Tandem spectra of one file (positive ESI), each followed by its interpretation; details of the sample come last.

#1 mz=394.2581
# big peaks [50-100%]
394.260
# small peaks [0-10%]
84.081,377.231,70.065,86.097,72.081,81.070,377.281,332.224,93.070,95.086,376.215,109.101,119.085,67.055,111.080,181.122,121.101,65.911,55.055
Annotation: Best ion formula, uncertain: C22H36NO5+. Estimated probability 0.63. Elutes at 208 s.
Peaks: 55.055 = C4H7+; 67.055 = C5H7+; 70.065 = C4H8N+; 72.081 = C4H10N+; 81.070 = C6H9+; 84.081 = C5H10N+; 86.097 = C5H12N+; 93.070 = C7H9+; 95.086 = C7H11+; 109.101 = C8H13+; 111.080 = C7H11O+; 119.085 = C9H11+; 121.101 = C9H13+; 181.122 = C11H17O2+; 377.231 = C22H33O5+ (NH3 lost); 394.260 = C22H36NO5+ precursor

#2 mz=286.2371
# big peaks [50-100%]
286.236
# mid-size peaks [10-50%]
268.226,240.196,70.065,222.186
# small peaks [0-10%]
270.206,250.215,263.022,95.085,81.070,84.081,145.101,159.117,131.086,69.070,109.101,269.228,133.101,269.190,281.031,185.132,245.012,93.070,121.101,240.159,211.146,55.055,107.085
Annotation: Ion C16H32NO3+, likely [M+H]+ of C16H31NO3; structure open. Estimated probability 0.82. Elutes at 204 s.
Peaks: 69.070 = C5H9+; 70.065 = C4H8N+; 81.070 = C6H9+; 84.081 = C5H10N+; 95.085 = C7H11+; 109.101 = C8H13+; 131.086 = C10H11+; 133.101 = C10H13+; 145.101 = C11H13+; 222.186 = C14H24NO+ (C2H8O2 lost); 240.196 = C14H26NO2+ (C2H6O lost); 250.215 = C16H28NO+ (2 H2O lost); 268.226 = C16H30NO2+ (H2O lost); 270.206 = C15H28NO3+ (CH4 lost); 286.236 = C16H32NO3+ precursor
Possible structures for C16H31NO3 [M+H]+ (probability): CC1NC(CCCCCCCCCC(=O)O)CCC1O (in silico), p=13%; not listed, p=87%

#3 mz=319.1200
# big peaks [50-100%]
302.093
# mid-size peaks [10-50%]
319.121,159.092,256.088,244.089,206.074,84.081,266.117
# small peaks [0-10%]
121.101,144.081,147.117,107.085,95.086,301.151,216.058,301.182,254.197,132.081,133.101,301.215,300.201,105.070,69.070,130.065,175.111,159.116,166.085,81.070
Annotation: Ion C17H20ClN2O2+, likely [M+H]+ of C17H19ClN2O2; structure open. Estimated probability 0.76. Elutes at 202 s.
Peaks: 69.070 = C5H9+; 81.070 = C6H9+; 84.081 = C5H10N+; 95.086 = C7H11+; 105.070 = C8H9+; 107.085 = C8H11+; 121.101 = C9H13+; 130.065 = C9H8N+; 132.081 = C9H10N+; 133.101 = C10H13+; 144.081 = C10H10N+; 147.117 = C11H15+; 159.092 = C10H11N2+; 159.116 = C12H15+; 166.085 = C9H12NO2+; 175.111 = C12H15O+; 206.074 = C12H13ClN+; 216.058 = C13H11ClN+; 244.089 = C15H15ClN+ (C2H5NO2 lost); 256.088 = C16H15ClN+ (CH5NO2 lost); 266.117 = C14H19ClN2O+•; 302.093 = C17H17ClNO2+ (NH3 lost); 319.121 = C17H20ClN2O2+ precursor

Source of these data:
Source: Mus musculus
Mass spectrometer: Q Exactive
Extract: methanol-water (1:1)
Time: surgery
Treatment: BBS (control)
Strain: C57BL/6N
Material: stool
Latitude and longitude as deposited: 42.06 N, 87.67 W
Method: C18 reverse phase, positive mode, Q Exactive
Sleep: ad libitum
Project: ONR Primary - Stool
